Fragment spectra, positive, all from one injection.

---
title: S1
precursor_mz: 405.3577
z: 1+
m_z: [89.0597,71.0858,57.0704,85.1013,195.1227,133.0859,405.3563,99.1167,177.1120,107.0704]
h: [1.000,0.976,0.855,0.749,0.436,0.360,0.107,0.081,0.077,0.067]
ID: Ion C23H49O5+, likely [M+H]+ of C23H48O5; structure open. tR 376 s.
Annotated peaks: 405.3563 = precursor; 195.1227 = C8H19O5+; 107.0704 = C4H11O3+; 99.1167 = C7H15+; 85.1013 = C6H13+; 71.0858 = C5H11+; 57.0704 = C4H9+
Chance of each structure for C23H48O5 [M+H]+: 2-[2-[2-(2-pentadecoxyethoxy)ethoxy]ethoxy]ethanol, CCCCCCCCCCCCCCCOCCOCCOCCOCCO 30%; CC(C)CCCC(C)CCCC(C)CCOCCOCCOCCOCCO 4%; not listed 66%

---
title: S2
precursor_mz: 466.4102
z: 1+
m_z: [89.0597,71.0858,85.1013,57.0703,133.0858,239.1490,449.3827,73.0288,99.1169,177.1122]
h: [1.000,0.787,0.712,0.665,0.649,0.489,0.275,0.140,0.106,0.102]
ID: Ion C25H56NO6+, likely [M+NH4]+ of C25H52O6; structure open. Likely class: Organooxygen compounds. tR 375 s.
Annotated peaks: 449.3827 = C25H53O6+ (loss of NH3); 239.1490 = C10H23O6+; 99.1169 = C7H15+; 85.1013 = C6H13+; 73.0288 = C3H5O2+; 71.0858 = C5H11+; 57.0703 = C4H9+
Chance of each structure for C25H52O6 [M+NH4]+: CCCCCCCCCCCCCCCOCCOCCOCCOCCOCCO 30%; not listed 70%

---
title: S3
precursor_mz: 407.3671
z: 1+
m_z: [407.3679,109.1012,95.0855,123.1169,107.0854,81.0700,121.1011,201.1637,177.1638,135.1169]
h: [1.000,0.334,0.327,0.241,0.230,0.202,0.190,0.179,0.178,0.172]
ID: Ion formula C30H47+; adduct and structure open. tR 433 s.
Annotated peaks: 407.3679 = precursor; 201.1637 = C15H21+; 177.1638 = C13H21+; 135.1169 = C10H15+; 123.1169 = C9H15+; 121.1011 = C9H13+; 109.1012 = C8H13+; 107.0854 = C8H11+; 95.0855 = C7H11+; 81.0700 = C6H9+

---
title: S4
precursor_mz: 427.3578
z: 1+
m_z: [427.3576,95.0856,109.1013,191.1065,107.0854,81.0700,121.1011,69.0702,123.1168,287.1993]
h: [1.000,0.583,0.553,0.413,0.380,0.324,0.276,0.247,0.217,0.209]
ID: Ion formula C29H47O2+; adduct and structure open. tR 408 s.
Annotated peaks: 427.3576 = precursor; 191.1065 = C12H15O2+; 123.1168 = C9H15+; 121.1011 = C9H13+; 109.1013 = C8H13+; 107.0854 = C8H11+; 95.0856 = C7H11+; 81.0700 = C6H9+; 69.0702 = C5H9+

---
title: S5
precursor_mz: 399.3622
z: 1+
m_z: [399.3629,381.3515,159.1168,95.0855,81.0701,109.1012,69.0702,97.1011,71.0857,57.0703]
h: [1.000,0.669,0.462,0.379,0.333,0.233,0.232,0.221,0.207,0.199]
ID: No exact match. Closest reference: 7alpha-Hydroxycholesterol, CC(C)CCCC(C)C1CCC2C3C(O)C=C4CC(O)CCC4(C)C3CCC12C ([M+H-H2O]+ 385.3465), shifted by +14.0157 (+CH2). Ion formula C28H47O+. Likely change: one more CH2 (methylated form or homolog). The scaffold is a hypothesis. tR 405 s.
Annotated peaks: 399.3629 = precursor; 381.3515 = C28H45+ (loss of H2O); 159.1168 = C12H15+; 109.1012 = C8H13+; 97.1011 = C7H13+; 95.0855 = C7H11+; 81.0701 = C6H9+; 71.0857 = C5H11+; 69.0702 = C5H9+; 57.0703 = C4H9+

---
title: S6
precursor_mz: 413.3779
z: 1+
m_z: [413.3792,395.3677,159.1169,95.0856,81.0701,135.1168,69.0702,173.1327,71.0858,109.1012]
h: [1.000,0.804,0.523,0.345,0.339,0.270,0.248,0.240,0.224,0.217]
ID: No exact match. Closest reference: 7alpha-Hydroxycholesterol, CC(C)CCCC(C)C1CCC2C3C(O)C=C4CC(O)CCC4(C)C3CCC12C ([M+H-H2O]+ 385.3465), shifted by +28.0313 (+C2H4). That gives C29H49O+. tR 417 s.
Annotated peaks: 413.3792 = precursor; 395.3677 = C29H47+ (loss of H2O); 173.1327 = C13H17+; 159.1169 = C12H15+; 135.1168 = C10H15+; 109.1012 = C8H13+; 95.0856 = C7H11+; 81.0701 = C6H9+; 71.0858 = C5H11+; 69.0702 = C5H9+

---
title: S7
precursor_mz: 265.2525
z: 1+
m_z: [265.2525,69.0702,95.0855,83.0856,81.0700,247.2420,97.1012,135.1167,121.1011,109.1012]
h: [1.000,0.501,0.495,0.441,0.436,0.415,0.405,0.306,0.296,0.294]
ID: Lipid FA 18:1 (C18H34O2, [M+H-H2O]+), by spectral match. tR 406 s.
Annotated peaks: 265.2525 = precursor; 247.2420 = C18H31+ (loss of H2O); 135.1167 = C10H15+; 121.1011 = C9H13+; 109.1012 = C8H13+; 97.1012 = C7H13+; 95.0855 = C7H11+; 83.0856 = C6H11+; 81.0700 = C6H9+; 69.0702 = C5H9+

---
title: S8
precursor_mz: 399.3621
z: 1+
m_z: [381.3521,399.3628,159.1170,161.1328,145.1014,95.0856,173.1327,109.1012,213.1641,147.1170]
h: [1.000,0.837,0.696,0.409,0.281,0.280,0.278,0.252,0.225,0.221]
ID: Ion formula C28H47O+; adduct and structure open. Likely class: Steroids and steroid derivatives. tR 430 s.
Annotated peaks: 399.3628 = precursor; 381.3521 = C28H45+ (loss of H2O); 213.1641 = C16H21+; 173.1327 = C13H17+; 161.1328 = C12H17+; 159.1170 = C12H15+; 147.1170 = C11H15+; 145.1014 = C11H13+; 109.1012 = C8H13+; 95.0856 = C7H11+
Chance of each structure: ergosta-5,7-dien-3betabeta-ol, CC(C)C(C)CCC(C)C1CCC2C3=CC=C4CC(O)CCC4(C)C3CCC21C as [M+H]+ 9%; CC(C)C(C)CCC(C)C1CCC2C3C(O)C(O)C4CC(O)CCC4(C)C3CCC12C as [M+H-2H2O]+ (in silico) 3%; not listed 88%

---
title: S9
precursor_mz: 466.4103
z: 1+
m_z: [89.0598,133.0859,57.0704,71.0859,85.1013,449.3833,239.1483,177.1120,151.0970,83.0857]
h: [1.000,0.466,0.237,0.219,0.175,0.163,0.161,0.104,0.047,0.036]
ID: Ion C25H56NO6+, likely [M+NH4]+ of C25H52O6; structure open. Likely class: Organooxygen compounds. tR 404 s.
Annotated peaks: 449.3833 = C25H53O6+ (loss of NH3); 239.1483 = C10H23O6+; 151.0970 = C6H15O4+; 85.1013 = C6H13+; 71.0859 = C5H11+; 57.0704 = C4H9+
Chance of each structure for C25H52O6 [M+NH4]+: CCCCCCCCCCCCCCCOCCOCCOCCOCCOCCO 30%; not listed 70%

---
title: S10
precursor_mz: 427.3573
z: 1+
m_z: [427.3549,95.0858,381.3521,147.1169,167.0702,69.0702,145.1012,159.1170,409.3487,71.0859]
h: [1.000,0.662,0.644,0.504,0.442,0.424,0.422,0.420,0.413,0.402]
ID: Ion formula C29H47O2+; adduct and structure open. tR 368 s.
Annotated peaks: 427.3549 = precursor; 381.3521 = C28H45+ (loss of CH2O2); 159.1170 = C12H15+; 147.1169 = C11H15+; 145.1012 = C11H13+; 95.0858 = C7H11+; 71.0859 = C5H11+; 69.0702 = C5H9+

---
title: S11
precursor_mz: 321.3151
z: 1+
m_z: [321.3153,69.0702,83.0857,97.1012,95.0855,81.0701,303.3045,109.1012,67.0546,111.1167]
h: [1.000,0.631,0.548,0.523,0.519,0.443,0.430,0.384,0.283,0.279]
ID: Ion formula C22H41O+; adduct and structure open. tR 403 s.
Annotated peaks: 321.3153 = precursor; 303.3045 = C22H39+ (loss of H2O); 111.1167 = C8H15+; 109.1012 = C8H13+; 97.1012 = C7H13+; 95.0855 = C7H11+; 83.0857 = C6H11+; 81.0701 = C6H9+; 69.0702 = C5H9+; 67.0546 = C5H7+

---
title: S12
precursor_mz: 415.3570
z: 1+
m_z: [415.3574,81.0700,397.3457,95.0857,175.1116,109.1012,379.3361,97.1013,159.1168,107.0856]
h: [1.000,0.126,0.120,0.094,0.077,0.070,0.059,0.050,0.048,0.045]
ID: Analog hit: cholestan-6-oxo-3,5-diol (LMST01010126) | CC(C)CCCC(C)C1CCC2C3CC(=O)C4(O)CC(O)CCC4(C)C3CCC12C | [M+H-H2O]+ | delta +14.0157 | +CH2. That gives C28H47O2+. Suggests one more CH2 (methylated form or homolog). The scaffold is a hypothesis. tR 436 s.
Annotated peaks: 415.3574 = precursor; 397.3457 = C28H45O+ (loss of H2O); 379.3361 = C28H43+ (loss of 2 H2O); 175.1116 = C12H15O+; 159.1168 = C12H15+; 109.1012 = C8H13+; 107.0856 = C8H11+; 97.1013 = C7H13+; 95.0857 = C7H11+; 81.0700 = C6H9+

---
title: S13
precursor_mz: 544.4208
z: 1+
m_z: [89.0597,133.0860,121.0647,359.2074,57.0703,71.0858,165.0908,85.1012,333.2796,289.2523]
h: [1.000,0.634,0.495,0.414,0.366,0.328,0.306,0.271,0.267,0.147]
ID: Ion C30H58NO7+, likely [M+NH4]+ of C30H54O7; structure open. Likely class: Benzene and substituted derivatives. tR 382 s.
Annotated peaks: 359.2074 = C18H31O7+; 289.2523 = C20H33O+; 165.0908 = C10H13O2+; 121.0647 = C8H9O+; 85.1012 = C6H13+; 71.0858 = C5H11+; 57.0703 = C4H9+

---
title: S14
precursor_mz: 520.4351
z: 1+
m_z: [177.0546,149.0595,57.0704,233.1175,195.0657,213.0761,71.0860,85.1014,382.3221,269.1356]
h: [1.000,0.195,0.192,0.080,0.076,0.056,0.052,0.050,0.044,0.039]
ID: Ion C32H58NO4+, likely [M+NH4]+ of C32H54O4; structure open. tR 480 s.
Annotated peaks: 233.1175 = C14H17O3+; 195.0657 = C10H11O4+; 177.0546 = C10H9O3+; 149.0595 = C9H9O2+; 85.1014 = C6H13+; 71.0860 = C5H11+; 57.0704 = C4H9+

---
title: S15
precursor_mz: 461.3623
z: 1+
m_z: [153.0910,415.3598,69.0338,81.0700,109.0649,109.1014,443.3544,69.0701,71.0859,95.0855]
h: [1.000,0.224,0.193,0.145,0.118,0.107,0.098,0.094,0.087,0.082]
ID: Ion formula C29H49O4+; adduct and structure open. tR 377 s.
Annotated peaks: 153.0910 = C9H13O2+; 109.1014 = C8H13+; 109.0649 = C7H9O+; 95.0855 = C7H11+; 81.0700 = C6H9+; 71.0859 = C5H11+; 69.0701 = C5H9+; 69.0338 = C4H5O+

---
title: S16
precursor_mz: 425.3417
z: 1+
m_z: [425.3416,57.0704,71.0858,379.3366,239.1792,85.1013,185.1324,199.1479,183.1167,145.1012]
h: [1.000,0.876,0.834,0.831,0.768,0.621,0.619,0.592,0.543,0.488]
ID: Ion formula C29H45O2+; adduct and structure open. tR 381 s.
Annotated peaks: 425.3416 = precursor; 379.3366 = C28H43+ (loss of CH2O2); 239.1792 = C18H23+; 199.1479 = C15H19+; 185.1324 = C14H17+; 183.1167 = C14H15+; 145.1012 = C11H13+; 85.1013 = C6H13+; 71.0858 = C5H11+; 57.0704 = C4H9+

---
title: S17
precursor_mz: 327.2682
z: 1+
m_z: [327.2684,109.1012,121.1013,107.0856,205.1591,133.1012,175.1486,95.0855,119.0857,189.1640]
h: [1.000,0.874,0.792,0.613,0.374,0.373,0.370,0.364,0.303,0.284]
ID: Ion formula C23H35O+; adduct and structure open. tR 436 s.
Annotated peaks: 327.2684 = precursor; 205.1591 = C14H21O+; 189.1640 = C14H21+; 175.1486 = C13H19+; 133.1012 = C10H13+; 121.1013 = C9H13+; 119.0857 = C9H11+; 109.1012 = C8H13+; 107.0856 = C8H11+; 95.0855 = C7H11+
Chance of each structure for C23H34O [M+H]+: CC(=O)C1=C(C)CC2C3CC=C4CC(C)CCC4(C)C3CCC12C 5%; CC(C=CC1C(C)=CCCC1(C)C)=CC=CC(C)=CC=C(C)CO 4%; CC(C=CC=C(C)C1=CC2=C(CCCC1)CCCC2(C)C)=CCO 3%; not listed 88%

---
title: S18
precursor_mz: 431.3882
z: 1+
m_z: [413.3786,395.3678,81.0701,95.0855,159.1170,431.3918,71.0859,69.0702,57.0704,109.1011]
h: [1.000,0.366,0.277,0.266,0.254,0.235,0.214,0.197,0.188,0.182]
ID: Ion C29H51O2+, likely [M+H]+ of C29H50O2; structure open. tR 418 s.
Annotated peaks: 431.3918 = precursor; 413.3786 = C29H49O+ (loss of H2O); 395.3678 = C29H47+ (loss of 2 H2O); 159.1170 = C12H15+; 109.1011 = C8H13+; 95.0855 = C7H11+; 81.0701 = C6H9+; 71.0859 = C5H11+; 69.0702 = C5H9+; 57.0704 = C4H9+
Chance of each structure for C29H50O2 [M+H]+: Stigmast-4-ene-3,6-diol, CCC(CCC(C)C1CCC2C3CC(O)C4=CC(O)CCC4(C)C3CCC12C)C(C)C 19%; CCC(CCC(C)C1CCC2C3CC4OC45CC(O)CCC5(C)C3CCC12C)C(C)C 4%; 24-Ethylcholest-14-ene-3,16-diol, CCC(CCC(C)C1C(O)C=C2C3CCC4CC(O)CCC4(C)C3CCC21C)C(C)C 4%; not listed 73%

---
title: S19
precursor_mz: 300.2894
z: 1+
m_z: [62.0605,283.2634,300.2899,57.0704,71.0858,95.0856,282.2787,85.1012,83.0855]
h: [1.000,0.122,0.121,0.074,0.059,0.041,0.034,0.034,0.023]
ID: Putatively Palmitoylethanolamide (C18H37NO2, [M+H]+): C(CO)NC(=O)CCCCCCCCCCCCCCC The spectrum does not place double bonds or branches. tR 362 s.
Annotated peaks: 300.2899 = precursor; 283.2634 = C18H35O2+ (loss of NH3); 282.2787 = C18H36NO+ (loss of H2O); 95.0856 = C7H11+; 85.1012 = C6H13+; 83.0855 = C6H11+; 71.0858 = C5H11+; 62.0605 = C2H8NO+; 57.0704 = C4H9+

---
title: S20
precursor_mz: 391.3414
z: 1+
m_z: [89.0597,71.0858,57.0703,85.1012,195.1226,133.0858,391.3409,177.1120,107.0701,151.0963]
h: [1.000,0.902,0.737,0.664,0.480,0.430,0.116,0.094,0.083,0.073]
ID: Ion formula C22H47O5+; adduct and structure open. Likely class: Organooxygen compounds. tR 364 s.
Annotated peaks: 391.3409 = precursor; 195.1226 = C8H19O5+; 151.0963 = C6H15O4+; 107.0701 = C4H11O3+; 85.1012 = C6H13+; 71.0858 = C5H11+; 57.0703 = C4H9+

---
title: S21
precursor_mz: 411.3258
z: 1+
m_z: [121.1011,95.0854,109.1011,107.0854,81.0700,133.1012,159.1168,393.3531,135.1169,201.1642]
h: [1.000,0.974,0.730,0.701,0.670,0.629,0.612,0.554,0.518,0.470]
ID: No confident match or formula. tR 400 s.

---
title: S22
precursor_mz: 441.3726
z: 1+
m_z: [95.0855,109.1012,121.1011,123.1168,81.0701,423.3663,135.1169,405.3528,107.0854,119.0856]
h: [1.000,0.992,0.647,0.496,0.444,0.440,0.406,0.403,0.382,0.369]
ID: Tentative: 22-Hydoxy-2-hopen-1-one (C30H48O2, [M+H]+), CC(C)(O)C1CCC2(C)C1CCC1(C)C2CCC2C3(C)C(=O)C=CC(C)(C)C3CCC21C, or a close isomer. tR 401 s.
Annotated peaks: 405.3528 = C30H45+ (loss of 2 H2O); 135.1169 = C10H15+; 123.1168 = C9H15+; 121.1011 = C9H13+; 119.0856 = C9H11+; 109.1012 = C8H13+; 107.0854 = C8H11+; 95.0855 = C7H11+; 81.0701 = C6H9+

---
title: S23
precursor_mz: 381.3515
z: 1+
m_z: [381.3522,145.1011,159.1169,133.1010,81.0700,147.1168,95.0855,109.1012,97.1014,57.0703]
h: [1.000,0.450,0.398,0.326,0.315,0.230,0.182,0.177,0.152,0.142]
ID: Ion formula C28H45+; adduct and structure open. tR 363 s.
Annotated peaks: 381.3522 = precursor; 159.1169 = C12H15+; 147.1168 = C11H15+; 145.1011 = C11H13+; 133.1010 = C10H13+; 109.1012 = C8H13+; 97.1014 = C7H13+; 95.0855 = C7H11+; 81.0700 = C6H9+; 57.0703 = C4H9+

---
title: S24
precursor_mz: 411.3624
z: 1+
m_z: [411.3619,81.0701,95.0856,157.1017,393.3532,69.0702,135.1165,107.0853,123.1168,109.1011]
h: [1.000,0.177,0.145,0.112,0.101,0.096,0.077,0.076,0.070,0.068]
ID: Ion formula C29H47O+; adduct and structure open. Likely class: Steroids and steroid derivatives. tR 380 s.
Annotated peaks: 411.3619 = precursor; 157.1017 = C12H13+; 135.1165 = C10H15+; 123.1168 = C9H15+; 109.1011 = C8H13+; 107.0853 = C8H11+; 95.0856 = C7H11+; 81.0701 = C6H9+; 69.0702 = C5H9+

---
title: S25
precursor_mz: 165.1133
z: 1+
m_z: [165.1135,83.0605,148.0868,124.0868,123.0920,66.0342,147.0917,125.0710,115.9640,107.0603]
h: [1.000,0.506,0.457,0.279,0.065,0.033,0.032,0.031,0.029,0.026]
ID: Ion formula C8H13N4+; adduct and structure open. tR 612 s.
Annotated peaks: 165.1135 = precursor; 148.0868 = C8H10N3+ (loss of NH3); 124.0868 = C6H10N3+ (loss of C2H3N); 123.0920 = C7H11N2+ (loss of CH2N2); 107.0603 = C6H7N2+ (loss of C2H6N2); 83.0605 = C4H7N2+ (loss of C4H6N2); 66.0342 = C4H4N+ (loss of C4H9N3)

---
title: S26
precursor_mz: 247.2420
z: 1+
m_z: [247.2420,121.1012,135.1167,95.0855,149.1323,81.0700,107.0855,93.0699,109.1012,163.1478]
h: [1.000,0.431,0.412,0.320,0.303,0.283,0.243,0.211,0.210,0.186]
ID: Ion formula C18H31+; adduct and structure open. tR 407 s.
Annotated peaks: 247.2420 = precursor; 163.1478 = C12H19+ (loss of C6H12); 149.1323 = C11H17+ (loss of C7H14); 135.1167 = C10H15+; 121.1012 = C9H13+; 109.1012 = C8H13+; 107.0855 = C8H11+; 95.0855 = C7H11+; 93.0699 = C7H9+; 81.0700 = C6H9+

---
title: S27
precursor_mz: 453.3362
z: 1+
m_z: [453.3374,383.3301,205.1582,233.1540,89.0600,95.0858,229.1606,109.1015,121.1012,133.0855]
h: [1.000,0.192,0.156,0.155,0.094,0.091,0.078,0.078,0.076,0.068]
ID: Ion formula C30H45O3+; adduct and structure open. tR 375 s.
Annotated peaks: 453.3374 = precursor; 383.3301 = C27H43O+ (loss of C3H2O2); 233.1540 = C15H21O2+; 205.1582 = C14H21O+; 121.1012 = C9H13+; 109.1015 = C8H13+; 95.0858 = C7H11+
Chance of each structure for C30H44O3 [M+H]+: CC(C)C1=C2C3CCC4C5(C)CCC(=O)C(C)(C)C5CCC4(C)C3(C)CCC2(C=O)CC1=O 19%; CC1(C)CCC2(C=O)CCC3(C)C(C(=O)C=C4C5(C)CCC(=O)C(C)(C)C5CCC43C)C2C1 14%; CC1CCC23CCC4(C)C5(C)CCC6C(C)(C)C(=O)CCC6(C)C5C=CC4(OC2=O)C3C1C 6%; not listed 61%

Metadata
Sample origin: Homo sapiens
MS platform: Q Exactive
Run details: clinical group: Staphylococcus aureus device infection; extract: ethanol-water (1:1); time: day 22; method: C18 reverse phase, positive ESI, Q Exactive; treatment: bacteriophage therapy with antibiotics; material: nasal cavity swab
Title: Bacteriophage
Keywords: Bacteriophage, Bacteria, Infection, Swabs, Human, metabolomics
